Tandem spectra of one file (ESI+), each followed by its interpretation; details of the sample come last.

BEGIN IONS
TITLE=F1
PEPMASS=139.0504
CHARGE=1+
74.097 6
93.045 8 C5H5N2+ loss of CH2O2
95.061 15 C5H7N2+ loss of CO2
121.040 74 C6H5N2O+ loss of H2O
121.065 11
122.043 5
139.050 100 C6H7N2O2+ precursor
END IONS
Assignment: Urocanic acid, C6H6N2O2, [M+H]+, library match (level 2). SMILES O=C(O)C=Cc1c[nH]cn1. Compound class: Organoheterocyclic compounds > Azoles. Observed at 0.3 min.

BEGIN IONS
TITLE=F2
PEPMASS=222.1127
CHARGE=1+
58.066 58 C3H8N+ loss of C9H8O3
91.054 24 C7H7+ loss of C5H9NO3
93.070 22 C7H9+ loss of C5H7NO3
101.060 13 C5H9O2+ loss of C7H7NO
119.049 57 C8H7O+ loss of C4H9NO2
121.065 19 C8H9O+ loss of C4H7NO2
135.044 15 C8H7O2+ loss of C4H9NO
149.024 11 C8H5O3+ loss of C4H11N
155.975 12
163.039 11 C9H7O3+ loss of C3H9N
165.055 30 C9H9O3+ loss of C3H7N
178.123 48 C11H16NO+ loss of CO2
200.973 8
222.113 100 C12H16NO3+ precursor
END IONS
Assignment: Ion formula C12H16NO3+; adduct and structure open. (p = 1.00). Observed at 1.0 min.

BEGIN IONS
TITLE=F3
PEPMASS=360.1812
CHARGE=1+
85.029 5 C4H5O2+
86.097 31
87.100 2
105.034 36 C7H5O+
106.037 2
127.039 5 C6H7O3+
145.050 3
163.076 100 C10H11O2+ loss of C10H15NO3
164.079 11
199.181 12
200.184 3
227.176 4
END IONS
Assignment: Ion formula C20H26NO5+; adduct and structure open. Class: Benzene and substituted derivatives. (p = 0.92). Observed at 0.9 min.

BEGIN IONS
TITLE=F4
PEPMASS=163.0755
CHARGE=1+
84.960 3
87.044 2
91.054 3
105.034 100 C7H5O+ loss of C3H6O
105.935 2
106.037 7
116.071 3
118.065 8
120.081 2
136.076 3
144.081 2
145.084 43
146.088 4
163.076 28 C10H11O2+ precursor
END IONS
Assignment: Ion formula C10H11O2+; adduct and structure open. (p = 1.00). Observed at 1.3 min.
Ranked candidates: 0.15 Benzoylacetone, CC(=O)CC(=O)c1ccccc1 as [M+H]+ | 0.13 Allyl benzoate, C=CCOC(=O)c1ccccc1 as [M+H]+ | 0.05 3-hydroxypropyl benzoate, O=C(OCCCO)c1ccccc1 as [M+H-H2O]+ | 0.67 none of these

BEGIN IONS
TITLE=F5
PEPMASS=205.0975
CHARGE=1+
90.977 12
109.065 8
109.101 8
118.065 8 C8H8N+ loss of C3H5NO2
132.081 6 C9H10N+ loss of C2H3NO2
144.081 15 C10H10N+ loss of CH3NO2
146.060 79 C9H8NO+ loss of C2H5NO
147.064 11
159.092 9 C10H11N2+ loss of CH2O2
169.086 6
170.060 6 C11H8NO+ loss of H2O + NH3
178.050 26
188.071 100 C11H10NO2+ loss of NH3
189.074 16
END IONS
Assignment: [M+H]+ of C11H12N2O2. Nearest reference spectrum Tryptophan, NC(Cc1c[nH]c2ccccc12)C(=O)O; the fit is partial, so an isomer is as likely. Ambiguous: O=C(O)CNCc1c[nH]c2ccccc12 fits too. Compound class: Organoheterocyclic compounds > Indoles and derivatives. Observed at 1.2 min.

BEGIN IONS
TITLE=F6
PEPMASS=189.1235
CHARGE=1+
70.066 5 C4H8N+ loss of C4H9NO3
71.050 7 C4H7O+ loss of C4H10N2O2
75.056 12 C2H7N2O+ loss of C6H10O2
76.040 6 C2H6NO2+ loss of C6H11NO
84.081 4 C5H10N+ loss of C3H7NO3
86.097 100 C5H12N+ loss of C3H5NO3
132.102 62 C6H14NO2+ loss of C2H3NO
142.086 5 C7H12NO2+ loss of CH5NO
143.118 58 C7H15N2O+ loss of CH2O2
144.121 5
155.070 5
162.103 7
172.097 5 C8H14NO3+ loss of NH3
189.123 5 C8H17N2O3+ precursor
END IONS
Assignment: C8H17N2O3+; most likely C8H16N2O3 as [M+H]+. No structure assigned. Class: Carboxylic acids and derivatives. (p = 0.93). Observed at 0.5 min.
Ranked candidates for C8H16N2O3 [M+H]+: 0.15 Gly-Ile, CCC(C)C(NC(=O)CN)C(=O)O | 0.12 Gly-Leu, CC(C)CC(NC(=O)CN)C(=O)O | 0.73 none of these

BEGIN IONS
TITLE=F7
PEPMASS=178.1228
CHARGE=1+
56.050 6 C3H6N+ loss of C8H10O
58.066 17 C3H8N+ loss of C8H8O
73.029 11
81.070 7 C6H9+ loss of C5H7NO
91.055 10 C7H7+ loss of C4H9NO
104.053 13
105.034 76 C7H5O+ loss of C4H11N
105.070 20 C8H9+ loss of C3H7NO
119.049 36 C8H7O+ loss of C3H9N
121.065 6 C8H9O+ loss of C3H7N
131.974 18
133.102 6 C10H13+ loss of CH3NO
155.975 6
178.123 100 C11H16NO+ precursor
END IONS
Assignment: Ion formula C11H16NO+; adduct and structure open. (p = 1.00). Observed at 0.9 min.
Ranked candidates: 0.30 trimethyl(phenacyl)azanium, C[N+](C)(C)CC(=O)c1ccccc1 as [M]+ | 0.12 Rebemide, CCN(CC)C(=O)c1ccccc1 as [M+H]+ | 0.58 none of these

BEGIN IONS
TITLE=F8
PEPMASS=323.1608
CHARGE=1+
58.066 5 C3H8N+
110.003 5
144.081 100 C10H10N+ loss of C6H13NO5
144.833 5
145.084 12
171.125 6
174.076 8 C7H12NO4+ loss of C9H11NO
177.984 5
185.108 29 C12H13N2+ loss of C4H10O5
276.124 9 C15H18NO4+ loss of CH5NO
288.124 12 C16H18NO4+ loss of H2O + NH3
305.150 17 C16H21N2O4+ loss of H2O
309.891 6
323.160 12 C16H23N2O5+ precursor
END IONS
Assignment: C16H23N2O5+; most likely C16H22N2O5 as [M+H]+. No structure assigned. (p = 0.95). Observed at 1.5 min.
Ranked candidates for C16H22N2O5 [M+H]+: 0.07 OCC1OC(O)C(NCCc2c[nH]c3ccccc23)C(O)C1O (in silico) | 0.06 NCCc1cn(C2OC(CO)C(O)C(O)C2O)c2ccccc12 | 0.03 OCC1OC(NCCc2c[nH]c3ccccc23)C(O)C(O)C1O (in silico) | 0.84 none of these

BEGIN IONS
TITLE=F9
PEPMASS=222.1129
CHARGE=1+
58.066 62 C3H8N+ loss of C9H8O3
91.054 23 C7H7+ loss of C5H9NO3
93.070 17 C7H9+ loss of C5H7NO3
101.060 10 C5H9O2+ loss of C7H7NO
107.049 9 C7H7O+ loss of C5H9NO2
119.049 60 C8H7O+ loss of C4H9NO2
121.065 11 C8H9O+ loss of C4H7NO2
135.044 17 C8H7O2+ loss of C4H9NO
155.975 11
163.039 8 C9H7O3+ loss of C3H9N
165.055 23 C9H9O3+ loss of C3H7N
178.123 40 C11H16NO+ loss of CO2
200.972 10
222.113 100 C12H16NO3+ precursor
END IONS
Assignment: Ion formula C12H16NO3+; adduct and structure open. (p = 1.00). Observed at 1.2 min.

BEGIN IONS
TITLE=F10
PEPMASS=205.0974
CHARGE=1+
118.065 8 C8H8N+ loss of C3H5NO2
132.081 5 C9H10N+ loss of C2H3NO2
144.081 13 C10H10N+ loss of CH3NO2
146.060 79 C9H8NO+ loss of C2H5NO
147.063 8
159.092 8 C10H11N2+ loss of CH2O2
170.060 4 C11H8NO+ loss of H2O + NH3
188.071 100 C11H10NO2+ loss of NH3
189.074 13
END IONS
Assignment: Putatively Tryptophan (C11H12N2O2, [M+H]+): NC(Cc1c[nH]c2ccccc12)C(=O)O Alternative with the same formula: O=C(O)CNCc1c[nH]c2ccccc12. Compound class: Organoheterocyclic compounds > Indoles and derivatives. Observed at 1.0 min.

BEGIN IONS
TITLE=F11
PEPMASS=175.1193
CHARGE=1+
58.066 5
60.056 76
60.081 16
69.070 4
70.066 98 C4H8N+ loss of C2H7N3O2
71.069 5
72.081 5 C4H10N+ loss of C2H5N3O2
112.087 9 C5H10N3+ loss of CH5NO2
116.071 69 C5H10NO2+ loss of CH5N3
130.098 24 C5H12N3O+ loss of CH3NO
157.109 6 C6H13N4O+ loss of H2O
158.093 26 C6H12N3O2+ loss of NH3
160.076 25
175.119 100 C6H15N4O2+ precursor
END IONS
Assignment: [M+H]+, C6H14N4O2, C(CCC(N)C(=O)O)NC(=N)N, Arginine [level 2]. Class: Organic acids and derivatives > Carboxylic acids and derivatives. Observed at 0.4 min.

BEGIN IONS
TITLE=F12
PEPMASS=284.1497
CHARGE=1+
105.034 6 C7H5O+ loss of C7H17NO4
105.070 35 C8H9+ loss of C6H13NO5
106.073 4
134.097 32 C9H12N+ loss of C5H10O5
135.100 4
146.060 10 C9H8NO+ loss of C5H14O4
163.076 11 C10H11O2+ loss of C4H11NO3
188.071 37 C11H10NO2+ loss of C3H12O3
189.074 3
205.098 5
248.128 9 C14H18NO3+ loss of 2 H2O
266.139 100 C14H20NO4+ loss of H2O
267.143 16
284.150 6 C14H22NO5+ precursor
END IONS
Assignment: C14H22NO5+; most likely C14H21NO5 as [M+H]+. No structure assigned. (p = 0.85). Observed at 0.7 min.

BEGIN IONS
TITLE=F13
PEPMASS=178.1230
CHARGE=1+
58.066 25 C3H8N+ loss of C8H8O
73.029 14
85.029 8
88.022 8
91.054 9 C7H7+ loss of C4H9NO
105.034 90 C7H5O+ loss of C4H11N
119.049 48 C8H7O+ loss of C3H9N
120.081 39 C8H10N+ loss of C3H6O
121.065 8 C8H9O+ loss of C3H7N
131.974 20
134.060 7 C8H8NO+ loss of C3H8
149.985 7
172.952 13
178.123 100 C11H16NO+ precursor
END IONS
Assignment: Ion formula C11H16NO+; adduct and structure open. (p = 1.00). Observed at 1.3 min.
Ranked candidates: 0.30 trimethyl(phenacyl)azanium, C[N+](C)(C)CC(=O)c1ccccc1 as [M]+ | 0.12 Rebemide, CCN(CC)C(=O)c1ccccc1 as [M+H]+ | 0.58 none of these

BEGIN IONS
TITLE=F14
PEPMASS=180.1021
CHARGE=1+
69.045 14
79.054 11 C6H7+ loss of C4H7NO2
105.034 69 C7H5O+ loss of C3H9NO
111.968 84
112.967 16
120.081 100 C8H10N+ loss of C2H4O2
121.065 18 C8H9O+ loss of C2H5NO
123.044 25 C7H7O2+ loss of C3H7N
129.979 18
139.963 16
140.962 12
152.071 10 C8H10NO2+ loss of C2H4
157.974 11
180.102 16 C10H14NO2+ precursor
END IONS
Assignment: Ion formula C10H14NO2+; adduct and structure open. (p = 1.00). Observed at 1.4 min.

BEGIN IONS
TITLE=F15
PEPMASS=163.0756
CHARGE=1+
69.034 3
84.960 5
90.948 2
91.054 3
95.049 2
105.034 100 C7H5O+ loss of C3H6O
106.037 8
116.071 6
119.975 2
136.076 2
145.084 21
146.087 3
147.044 8 C9H7O2+ loss of CH4
163.076 27 C10H11O2+ precursor
END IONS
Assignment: Ion formula C10H11O2+; adduct and structure open. (p = 1.00). Observed at 1.4 min.
Ranked candidates: 0.15 Benzoylacetone, CC(=O)CC(=O)c1ccccc1 as [M+H]+ | 0.13 Allyl benzoate, C=CCOC(=O)c1ccccc1 as [M+H]+ | 0.05 3-hydroxypropyl benzoate, O=C(OCCCO)c1ccccc1 as [M+H-H2O]+ | 0.67 none of these

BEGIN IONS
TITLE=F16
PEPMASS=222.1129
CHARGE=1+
58.066 53 C3H8N+ loss of C9H8O3
91.054 17 C7H7+ loss of C5H9NO3
93.070 24 C7H9+ loss of C5H7NO3
101.060 8 C5H9O2+ loss of C7H7NO
119.049 59 C8H7O+ loss of C4H9NO2
120.081 56 C8H10N+ loss of C4H6O3
121.065 14 C8H9O+ loss of C4H7NO2
135.044 15 C8H7O2+ loss of C4H9NO
163.039 12 C9H7O3+ loss of C3H9N
165.055 26 C9H9O3+ loss of C3H7N
176.107 13 C11H14NO+ loss of CH2O2
178.123 52 C11H16NO+ loss of CO2
200.973 8
222.113 100 C12H16NO3+ precursor
END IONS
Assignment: Ion formula C12H16NO3+; adduct and structure open. (p = 1.00). Observed at 0.7 min.

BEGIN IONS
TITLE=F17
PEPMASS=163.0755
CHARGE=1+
57.070 2
69.034 2
72.045 2
84.960 4
89.060 3
105.034 100 C7H5O+ loss of C3H6O
106.037 8
116.071 6
145.084 19
146.087 3
163.076 29 C10H11O2+ precursor
END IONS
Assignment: Ion formula C10H11O2+; adduct and structure open. Possibly formed in the source. (p = 1.00). Observed at 1.1 min.

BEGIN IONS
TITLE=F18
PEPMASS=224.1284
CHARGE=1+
58.066 15 C3H8N+ loss of C9H10O3
60.081 7 C3H10N+ loss of C9H8O3
76.040 12 C2H6NO2+ loss of C10H12O
79.054 11 C6H7+ loss of C6H11NO3
91.054 7 C7H7+ loss of C5H11NO3
93.070 29 C7H9+ loss of C5H9NO3
107.049 26 C7H7O+ loss of C5H11NO2
121.065 21 C8H9O+ loss of C4H9NO2
134.097 13 C9H12N+ loss of C3H6O3
155.975 9
161.107 17
165.055 34 C9H9O3+ loss of C3H9N
200.973 6
224.128 100 C12H18NO3+ precursor
END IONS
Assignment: Ion formula C12H18NO3+; adduct and structure open. (p = 1.00). Observed at 1.4 min.

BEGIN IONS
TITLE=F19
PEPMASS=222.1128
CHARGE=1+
58.066 66 C3H8N+ loss of C9H8O3
60.081 10 C3H10N+ loss of C9H6O3
91.054 18 C7H7+ loss of C5H9NO3
93.070 19 C7H9+ loss of C5H7NO3
101.060 11 C5H9O2+ loss of C7H7NO
107.049 24 C7H7O+ loss of C5H9NO2
119.049 53 C8H7O+ loss of C4H9NO2
121.065 18 C8H9O+ loss of C4H7NO2
135.044 15 C8H7O2+ loss of C4H9NO
163.039 13 C9H7O3+ loss of C3H9N
165.055 29 C9H9O3+ loss of C3H7N
178.123 56 C11H16NO+ loss of CO2
200.973 10
222.113 100 C12H16NO3+ precursor
END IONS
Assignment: Ion formula C12H16NO3+; adduct and structure open. (p = 1.00). Observed at 1.4 min.

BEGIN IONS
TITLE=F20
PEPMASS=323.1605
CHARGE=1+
61.964 4
120.081 5 C8H10N+
144.081 100 C10H10N+ loss of C6H13NO5
145.084 15
174.076 6 C7H12NO4+ loss of C9H11NO
178.792 3
185.107 15 C12H13N2+ loss of C4H10O5
276.123 15 C15H18NO4+ loss of CH5NO
283.331 5
288.123 12 C16H18NO4+ loss of H2O + NH3
301.317 5
305.150 18 C16H21N2O4+ loss of H2O
END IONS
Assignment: C16H23N2O5+; most likely C16H22N2O5 as [M+H]+. No structure assigned. (p = 0.96). Observed at 1.2 min.
Ranked candidates for C16H22N2O5 [M+H]+: 0.07 OCC1OC(O)C(NCCc2c[nH]c3ccccc23)C(O)C1O (in silico) | 0.06 NCCc1cn(C2OC(CO)C(O)C(O)C2O)c2ccccc12 | 0.03 OCC1OC(NCCc2c[nH]c3ccccc23)C(O)C(O)C1O (in silico) | 0.84 none of these

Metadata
Species: Mus musculus
Instrument: Q Exactive
Study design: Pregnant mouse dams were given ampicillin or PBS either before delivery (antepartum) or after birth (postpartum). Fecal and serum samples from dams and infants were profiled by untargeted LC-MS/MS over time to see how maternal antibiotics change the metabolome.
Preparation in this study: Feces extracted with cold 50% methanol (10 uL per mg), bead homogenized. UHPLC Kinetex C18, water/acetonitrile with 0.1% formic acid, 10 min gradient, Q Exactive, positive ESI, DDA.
Method: C18 positive mode DDA Q Exactive
Material: feces
Project: Maternal Infant Mouse Antibiotics
